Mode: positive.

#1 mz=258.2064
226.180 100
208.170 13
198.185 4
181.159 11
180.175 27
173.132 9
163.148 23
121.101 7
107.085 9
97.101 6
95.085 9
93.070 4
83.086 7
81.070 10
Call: The ion is C14H28NO3+. Observed at 551 s.
Assigned peaks: m/z 226.180 C13H24NO2+ (CH4O lost); m/z 208.170 C13H22NO+ (CH6O2 lost); m/z 198.185 C12H24NO+ (C2H4O2 lost); m/z 181.159 C12H21O+ (C2H7NO2 lost); m/z 180.175 C12H22N+ (C2H6O3 lost); m/z 173.132 C13H17+ (CH11NO3 lost); m/z 163.148 C12H19+ (C2H9NO3 lost); m/z 121.101 C9H13+; m/z 107.085 C8H11+; m/z 97.101 C7H13+; m/z 95.085 C7H11+; m/z 93.070 C7H9+; m/z 83.086 C6H11+; m/z 81.070 C6H9+

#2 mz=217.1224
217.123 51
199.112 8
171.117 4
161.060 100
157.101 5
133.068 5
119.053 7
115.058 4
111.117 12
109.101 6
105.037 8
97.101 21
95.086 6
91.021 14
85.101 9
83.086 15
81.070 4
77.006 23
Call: The ion is C14H17O2+. Observed at 551 s.
Assigned peaks: m/z 217.123 precursor; m/z 199.112 C14H15O+ (H2O lost); m/z 171.117 C13H15+ (CH2O2 lost); m/z 161.060 C10H9O2+ (C4H8 lost); m/z 157.101 C12H13+ (C2H4O2 lost); m/z 109.101 C8H13+; m/z 97.101 C7H13+; m/z 95.086 C7H11+; m/z 85.101 C6H13+; m/z 83.086 C6H11+; m/z 81.070 C6H9+

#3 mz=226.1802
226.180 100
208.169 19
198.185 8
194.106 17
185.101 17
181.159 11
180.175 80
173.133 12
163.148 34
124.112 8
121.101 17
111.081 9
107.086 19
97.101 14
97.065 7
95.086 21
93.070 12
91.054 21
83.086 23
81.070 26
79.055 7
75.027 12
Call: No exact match. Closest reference: Brassylic acid, O=C(O)CCCCCCCCCCCC(=O)O ([M+H-H2O]+ 227.1642), shifted by -0.9840 (+HN -O). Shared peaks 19, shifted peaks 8. That gives C13H24NO2+. The scaffold is a hypothesis. May be an in-source fragment of scan 1. Observed at 551 s.
Assigned peaks: m/z 226.180 precursor; m/z 208.169 C13H22NO+ (H2O lost); m/z 181.159 C12H21O+ (CH3NO lost); m/z 180.175 C12H22N+ (CH2O2 lost); m/z 173.133 C13H17+ (2 H2O + NH3 lost); m/z 163.148 C12H19+ (CH5NO2 lost); m/z 124.112 C8H14N+; m/z 121.101 C9H13+; m/z 111.081 C7H11O+; m/z 107.086 C8H11+; m/z 97.101 C7H13+; m/z 97.065 C6H9O+; m/z 95.086 C7H11+; m/z 93.070 C7H9+; m/z 91.054 C7H7+; m/z 83.086 C6H11+; m/z 81.070 C6H9+; m/z 79.055 C6H7+

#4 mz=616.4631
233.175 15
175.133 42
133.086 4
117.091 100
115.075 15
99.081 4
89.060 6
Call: PPG (10), CC(O)COC(C)COC(C)COC(C)COC(C)COC(C)COC(C)COC(C)COC(C)COC(C)CO or a close isomer (C30H62O11, [M+NH4]+). Class: Organooxygen compounds. Observed at 553 s.
Assigned peaks: m/z 233.175 C12H25O4+; m/z 175.133 C9H19O3+; m/z 133.086 C6H13O3+; m/z 117.091 C6H13O2+; m/z 115.075 C6H11O2+; m/z 99.081 C6H11O+; m/z 89.060 C4H9O2+
Structure candidates for C30H62O11 [M+NH4]+, most likely first: PPG (10), CC(O)COC(C)COC(C)COC(C)COC(C)COC(C)COC(C)COC(C)COC(C)COC(C)CO (48%); CC(O)COC(C)COC(C)COC(C)COC(C)COCC(C)OCC(C)OCC(C)OCC(C)OCC(C)O (10%); other (42%)

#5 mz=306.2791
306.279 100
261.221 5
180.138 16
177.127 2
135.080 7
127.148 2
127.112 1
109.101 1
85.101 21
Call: Ion C20H36NO+, likely [M+H]+ of C20H35NO; structure open. Observed at 554 s.
Assigned peaks: m/z 306.279 precursor; m/z 261.221 C18H29O+ (C2H7N lost); m/z 180.138 C11H18NO+; m/z 177.127 C12H17O+; m/z 135.080 C9H11O+; m/z 127.148 C9H19+; m/z 127.112 C8H15O+; m/z 109.101 C8H13+; m/z 85.101 C6H13+

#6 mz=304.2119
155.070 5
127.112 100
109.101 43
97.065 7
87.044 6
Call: Ion C15H30NO5+, likely [M+NH4]+ of C15H26O5; structure open. Observed at 554 s.
Assigned peaks: m/z 155.070 C8H11O3+; m/z 127.112 C8H15O+; m/z 109.101 C8H13+; m/z 97.065 C6H9O+; m/z 87.044 C4H7O2+

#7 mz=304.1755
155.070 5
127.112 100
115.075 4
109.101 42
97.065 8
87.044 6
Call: The ion is C14H26NO6+. Observed at 554 s.
Assigned peaks: m/z 155.070 C8H11O3+; m/z 127.112 C8H15O+; m/z 115.075 C6H11O2+; m/z 109.101 C8H13+; m/z 97.065 C6H9O+; m/z 87.044 C4H7O2+

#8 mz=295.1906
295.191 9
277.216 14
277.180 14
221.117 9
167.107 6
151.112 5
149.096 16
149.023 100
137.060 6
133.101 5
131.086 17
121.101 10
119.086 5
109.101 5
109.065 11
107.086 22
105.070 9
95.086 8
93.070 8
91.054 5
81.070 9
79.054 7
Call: The ion is C17H27O4+. Observed at 559 s.
Assigned peaks: m/z 295.191 precursor; m/z 277.180 C17H25O3+ (H2O lost); m/z 221.117 C13H17O3+ (C4H10O lost); m/z 167.107 C10H15O2+; m/z 151.112 C10H15O+; m/z 149.096 C10H13O+; m/z 149.023 C8H5O3+; m/z 137.060 C8H9O2+; m/z 133.101 C10H13+; m/z 131.086 C10H11+; m/z 121.101 C9H13+; m/z 119.086 C9H11+; m/z 109.101 C8H13+; m/z 109.065 C7H9O+; m/z 107.086 C8H11+; m/z 105.070 C8H9+; m/z 95.086 C7H11+; m/z 93.070 C7H9+; m/z 91.054 C7H7+; m/z 81.070 C6H9+; m/z 79.054 C6H7+

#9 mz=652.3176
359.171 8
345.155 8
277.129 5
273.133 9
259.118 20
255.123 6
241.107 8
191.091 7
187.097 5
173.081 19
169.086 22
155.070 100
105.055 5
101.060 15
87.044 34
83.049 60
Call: Ion C29H50NO15+, likely [M+NH4]+ of C29H46O15; structure open. Observed at 561 s.
Assigned peaks: m/z 359.171 C17H27O8+; m/z 345.155 C16H25O8+; m/z 277.129 C12H21O7+; m/z 273.133 C13H21O6+; m/z 259.118 C12H19O6+; m/z 255.123 C13H19O5+; m/z 241.107 C12H17O5+; m/z 191.091 C8H15O5+; m/z 187.097 C9H15O4+; m/z 173.081 C8H13O4+; m/z 169.086 C9H13O3+; m/z 155.070 C8H11O3+; m/z 105.055 C4H9O3+; m/z 101.060 C5H9O2+; m/z 87.044 C4H7O2+; m/z 83.049 C5H7O+

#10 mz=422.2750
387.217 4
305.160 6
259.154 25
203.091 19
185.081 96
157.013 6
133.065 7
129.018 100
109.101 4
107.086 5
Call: Ion C20H40NO8+, likely [M+NH4]+ of C20H36O8; structure open. Observed at 562 s.
Assigned peaks: m/z 305.160 C14H25O7+; m/z 259.154 C13H23O5+; m/z 203.091 C9H15O5+; m/z 185.081 C9H13O4+; m/z 157.013 C6H5O5+; m/z 133.065 C9H9O+; m/z 129.018 C5H5O4+; m/z 109.101 C8H13+; m/z 107.086 C8H11+

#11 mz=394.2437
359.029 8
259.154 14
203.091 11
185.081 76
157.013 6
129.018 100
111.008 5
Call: Ion C18H36NO8+, likely [M+NH4]+ of C18H32O8; structure open. Observed at 563 s.
Assigned peaks: m/z 259.154 C13H23O5+; m/z 203.091 C9H15O5+; m/z 185.081 C9H13O4+; m/z 157.013 C6H5O5+; m/z 129.018 C5H5O4+; m/z 111.008 C5H3O3+

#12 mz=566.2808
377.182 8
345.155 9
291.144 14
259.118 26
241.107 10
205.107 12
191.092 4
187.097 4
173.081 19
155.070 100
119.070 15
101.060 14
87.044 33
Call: Ion C25H44NO13+, likely [M+NH4]+ of C25H40O13; structure open. Observed at 564 s.
Assigned peaks: m/z 377.182 C17H29O9+; m/z 345.155 C16H25O8+; m/z 291.144 C13H23O7+; m/z 259.118 C12H19O6+; m/z 241.107 C12H17O5+; m/z 205.107 C9H17O5+; m/z 191.092 C8H15O5+; m/z 187.097 C9H15O4+; m/z 173.081 C8H13O4+; m/z 155.070 C8H11O3+; m/z 119.070 C5H11O3+; m/z 101.060 C5H9O2+; m/z 87.044 C4H7O2+
Structure candidates for C25H40O13 [M+NH4]+, most likely first: COC(=O)CC(C)OC(=O)CC(C)OC(=O)CC(C)OC(=O)CC(C)OC(=O)CC(C)OC(=O)CC(C)O (in silico) (16%); other (84%)

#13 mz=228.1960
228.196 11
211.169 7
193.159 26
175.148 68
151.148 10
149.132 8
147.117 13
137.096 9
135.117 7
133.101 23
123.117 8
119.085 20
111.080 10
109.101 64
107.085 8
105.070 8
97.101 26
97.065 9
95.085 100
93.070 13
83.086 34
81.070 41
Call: The ion is C13H26NO2+. Observed at 564 s.
Assigned peaks: m/z 228.196 precursor; m/z 211.169 C13H23O2+ (NH3 lost); m/z 193.159 C13H21O+ (H2O + NH3 lost); m/z 175.148 C13H19+ (2 H2O + NH3 lost); m/z 151.148 C11H19+ (C2H7NO2 lost); m/z 149.132 C11H17+ (C2H9NO2 lost); m/z 147.117 C11H15+ (C2H11NO2 lost); m/z 135.117 C10H15+ (C3H11NO2 lost); m/z 133.101 C10H13+ (C3H13NO2 lost); m/z 123.117 C9H15+; m/z 119.085 C9H11+; m/z 111.080 C7H11O+; m/z 109.101 C8H13+; m/z 107.085 C8H11+; m/z 105.070 C8H9+; m/z 97.101 C7H13+; m/z 97.065 C6H9O+; m/z 95.085 C7H11+; m/z 93.070 C7H9+; m/z 83.086 C6H11+; m/z 81.070 C6H9+

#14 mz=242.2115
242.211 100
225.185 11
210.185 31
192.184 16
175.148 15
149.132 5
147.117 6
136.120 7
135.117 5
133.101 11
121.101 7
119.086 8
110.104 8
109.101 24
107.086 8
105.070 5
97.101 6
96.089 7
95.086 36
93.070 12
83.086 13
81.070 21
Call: The ion is C14H28NO2+. Observed at 565 s.
Assigned peaks: m/z 242.211 precursor; m/z 225.185 C14H25O2+ (NH3 lost); m/z 210.185 C13H24NO+ (CH4O lost); m/z 175.148 C13H19+ (CH9NO2 lost); m/z 149.132 C11H17+ (C3H11NO2 lost); m/z 147.117 C11H15+ (C3H13NO2 lost); m/z 133.101 C10H13+; m/z 121.101 C9H13+; m/z 119.086 C9H11+; m/z 109.101 C8H13+; m/z 107.086 C8H11+; m/z 105.070 C8H9+; m/z 97.101 C7H13+; m/z 95.086 C7H11+; m/z 93.070 C7H9+; m/z 83.086 C6H11+; m/z 81.070 C6H9+

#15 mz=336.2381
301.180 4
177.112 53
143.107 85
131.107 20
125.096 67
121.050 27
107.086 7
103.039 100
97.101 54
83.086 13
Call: Ion C16H34NO6+, likely [M+NH4]+ of C16H30O6; structure open. Class: Carboxylic acids and derivatives. Observed at 566 s.
Assigned peaks: m/z 177.112 C8H17O4+; m/z 143.107 C8H15O2+; m/z 131.107 C7H15O2+; m/z 125.096 C8H13O+; m/z 121.050 C4H9O4+; m/z 107.086 C8H11+; m/z 103.039 C4H7O3+; m/z 97.101 C7H13+; m/z 83.086 C6H11+

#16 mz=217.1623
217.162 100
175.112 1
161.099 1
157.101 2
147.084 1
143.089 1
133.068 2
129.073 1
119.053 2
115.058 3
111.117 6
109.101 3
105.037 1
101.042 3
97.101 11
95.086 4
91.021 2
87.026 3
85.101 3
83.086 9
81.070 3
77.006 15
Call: Ion C12H25OS+, likely [M+H]+ of C12H24OS; structure open. Observed at 567 s.
Assigned peaks: m/z 217.162 precursor; m/z 161.099 C8H17OS+ (C4H8 lost); m/z 147.084 C7H15OS+ (C5H10 lost); m/z 143.089 C8H15S+ (C4H10O lost); m/z 133.068 C6H13OS+ (C6H12 lost); m/z 129.073 C7H13S+ (C5H12O lost); m/z 119.053 C5H11OS+ (C7H14 lost); m/z 115.058 C6H11S+; m/z 111.117 C8H15+; m/z 109.101 C8H13+; m/z 105.037 C4H9OS+; m/z 101.042 C5H9S+; m/z 97.101 C7H13+; m/z 95.086 C7H11+; m/z 91.021 C3H7OS+; m/z 87.026 C4H7S+; m/z 85.101 C6H13+; m/z 83.086 C6H11+; m/z 81.070 C6H9+; m/z 77.006 C2H5OS+

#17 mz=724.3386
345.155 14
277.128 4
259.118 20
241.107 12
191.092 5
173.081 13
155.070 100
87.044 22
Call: Ion C32H54NO17+, likely [M+NH4]+ of C32H50O17; structure open. Observed at 567 s.
Assigned peaks: m/z 345.155 C16H25O8+; m/z 277.128 C12H21O7+; m/z 259.118 C12H19O6+; m/z 241.107 C12H17O5+; m/z 191.092 C8H15O5+; m/z 173.081 C8H13O4+; m/z 155.070 C8H11O3+; m/z 87.044 C4H7O2+
Structure candidates for C32H50O17 [M+NH4]+, most likely first: CC(O)CC(=O)OC(C)CC(=O)OC(C)CC(=O)OC(C)CC(=O)OC(C)CC(=O)OC(C)CC(=O)OC(C)CC(=O)OC(C)CC(=O)O (in silico) (24%); other (76%)

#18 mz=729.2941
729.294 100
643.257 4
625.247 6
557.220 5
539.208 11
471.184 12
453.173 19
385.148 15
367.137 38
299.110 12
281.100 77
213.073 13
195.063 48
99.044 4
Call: Ion C32H50NaO17+, likely [M+Na]+ of C32H50O17; structure open. Class: Carboxylic acids and derivatives. Observed at 568 s.
Assigned peaks: m/z 729.294 precursor; m/z 643.257 C28H44NaO15+ (C4H6O2 lost); m/z 625.247 C28H42NaO14+; m/z 557.220 C24H38NaO13+; m/z 471.184 C20H32NaO11+; m/z 453.173 C20H30NaO10+; m/z 385.148 C16H26NaO9+; m/z 367.137 C16H24NaO8+; m/z 299.110 C12H20NaO7+; m/z 281.100 C12H18NaO6+; m/z 213.073 C8H14NaO5+; m/z 195.063 C8H12NaO4+; m/z 99.044 C5H7O2+
Structure candidates for C32H50O17 [M+Na]+, most likely first: CC(O)CC(=O)OC(C)CC(=O)OC(C)CC(=O)OC(C)CC(=O)OC(C)CC(=O)OC(C)CC(=O)OC(C)CC(=O)OC(C)CC(=O)O (in silico) (23%); other (77%)

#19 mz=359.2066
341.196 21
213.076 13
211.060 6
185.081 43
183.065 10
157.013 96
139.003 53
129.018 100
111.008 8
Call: The ion is C18H31O7+. Observed at 569 s.
Assigned peaks: m/z 341.196 C18H29O6+ (H2O lost); m/z 213.076 C10H13O5+; m/z 185.081 C9H13O4+; m/z 183.065 C9H11O4+; m/z 157.013 C6H5O5+; m/z 129.018 C5H5O4+; m/z 111.008 C5H3O3+

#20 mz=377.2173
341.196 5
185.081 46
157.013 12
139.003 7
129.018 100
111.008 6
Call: Ion C18H33O8+, likely [M+H]+ of C18H32O8; structure open. Observed at 570 s.
Assigned peaks: m/z 341.196 C18H29O6+ (2 H2O lost); m/z 185.081 C9H13O4+; m/z 157.013 C6H5O5+; m/z 129.018 C5H5O4+; m/z 111.008 C5H3O3+

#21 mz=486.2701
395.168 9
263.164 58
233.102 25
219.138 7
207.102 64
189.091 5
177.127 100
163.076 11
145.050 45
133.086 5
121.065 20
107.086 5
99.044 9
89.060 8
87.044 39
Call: Ion C24H40NO9+, likely [M+NH4]+ of C24H36O9; structure open. Observed at 571 s.
Assigned peaks: m/z 263.164 C16H23O3+; m/z 233.102 C10H17O6+; m/z 219.138 C14H19O2+; m/z 207.102 C12H15O3+; m/z 189.091 C12H13O2+; m/z 177.127 C12H17O+; m/z 163.076 C10H11O2+; m/z 145.050 C6H9O4+; m/z 133.086 C6H13O3+; m/z 121.065 C8H9O+; m/z 107.086 C8H11+; m/z 99.044 C5H7O2+; m/z 89.060 C4H9O2+; m/z 87.044 C4H7O2+
Structure candidates for C24H36O9 [M+NH4]+, most likely first: Cc1cc(CCC(=O)OCCOCCOCCOC(=O)CCC(=O)O)cc(C(C)(C)C)c1O (in silico) (17%); other (83%)

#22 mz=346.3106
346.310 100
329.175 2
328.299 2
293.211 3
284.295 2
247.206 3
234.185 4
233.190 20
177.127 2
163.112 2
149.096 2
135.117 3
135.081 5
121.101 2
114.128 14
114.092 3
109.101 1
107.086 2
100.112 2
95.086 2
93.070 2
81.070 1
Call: The ion is C23H40NO+. Observed at 571 s.
Assigned peaks: m/z 346.310 precursor; m/z 247.206 C17H27O+ (C6H13N lost); m/z 234.185 C15H24NO+; m/z 233.190 C16H25O+; m/z 177.127 C12H17O+; m/z 163.112 C11H15O+; m/z 149.096 C10H13O+; m/z 135.117 C10H15+; m/z 135.081 C9H11O+; m/z 121.101 C9H13+; m/z 114.128 C7H16N+; m/z 114.092 C6H12NO+; m/z 109.101 C8H13+; m/z 107.086 C8H11+; m/z 100.112 C6H14N+; m/z 95.086 C7H11+; m/z 93.070 C7H9+; m/z 81.070 C6H9+

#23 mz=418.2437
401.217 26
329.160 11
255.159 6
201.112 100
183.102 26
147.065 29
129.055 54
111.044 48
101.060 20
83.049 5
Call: [M+NH4]+ of C20H32O8. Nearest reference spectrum (AA-BD)2 cylic, O=C1CCCCC(=O)OCCCCOC(=O)CCCCC(=O)OCCCCO1; the fit is partial, so an isomer is as likely. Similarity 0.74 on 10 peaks. Observed at 576 s.
Assigned peaks: m/z 401.217 C20H33O8+ (NH3 lost); m/z 255.159 C14H23O4+; m/z 201.112 C10H17O4+; m/z 183.102 C10H15O3+; m/z 147.065 C6H11O4+; m/z 129.055 C6H9O3+; m/z 111.044 C6H7O2+; m/z 101.060 C5H9O2+; m/z 83.049 C5H7O+

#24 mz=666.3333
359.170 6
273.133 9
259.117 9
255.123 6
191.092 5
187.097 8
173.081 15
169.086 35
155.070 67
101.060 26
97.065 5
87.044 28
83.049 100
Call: Ion C30H52NO15+, likely [M+NH4]+ of C30H48O15; structure open. Observed at 577 s.
Assigned peaks: m/z 359.170 C17H27O8+; m/z 273.133 C13H21O6+; m/z 259.117 C12H19O6+; m/z 255.123 C13H19O5+; m/z 191.092 C8H15O5+; m/z 187.097 C9H15O4+; m/z 173.081 C8H13O4+; m/z 169.086 C9H13O3+; m/z 155.070 C8H11O3+; m/z 101.060 C5H9O2+; m/z 97.065 C6H9O+; m/z 87.044 C4H7O2+; m/z 83.049 C5H7O+

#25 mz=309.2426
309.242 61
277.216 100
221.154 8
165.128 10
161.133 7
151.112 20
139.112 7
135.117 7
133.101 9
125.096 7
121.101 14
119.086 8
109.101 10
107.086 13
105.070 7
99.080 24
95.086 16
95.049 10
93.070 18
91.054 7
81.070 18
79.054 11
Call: The ion is C19H33O3+. Observed at 580 s.
Assigned peaks: m/z 309.242 precursor; m/z 277.216 C18H29O2+ (CH4O lost); m/z 221.154 C14H21O2+ (C5H12O lost); m/z 165.128 C11H17O+; m/z 161.133 C12H17+; m/z 151.112 C10H15O+; m/z 139.112 C9H15O+; m/z 135.117 C10H15+; m/z 133.101 C10H13+; m/z 125.096 C8H13O+; m/z 121.101 C9H13+; m/z 119.086 C9H11+; m/z 109.101 C8H13+; m/z 107.086 C8H11+; m/z 105.070 C8H9+; m/z 99.080 C6H11O+; m/z 95.086 C7H11+; m/z 95.049 C6H7O+; m/z 93.070 C7H9+; m/z 91.054 C7H7+; m/z 81.070 C6H9+; m/z 79.054 C6H7+

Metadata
Source given for the study: environmental samples
Instrument: Q Exactive
Preparation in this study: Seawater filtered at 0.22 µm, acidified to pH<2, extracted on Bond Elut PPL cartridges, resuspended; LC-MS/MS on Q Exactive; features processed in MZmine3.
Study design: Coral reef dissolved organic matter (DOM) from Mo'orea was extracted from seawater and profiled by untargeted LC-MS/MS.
Setting: coral reef, Mo'orea
Method: Q Exactive LC-MS/MS, PPL extract
Material: seawater DOM (PPL extract)
Data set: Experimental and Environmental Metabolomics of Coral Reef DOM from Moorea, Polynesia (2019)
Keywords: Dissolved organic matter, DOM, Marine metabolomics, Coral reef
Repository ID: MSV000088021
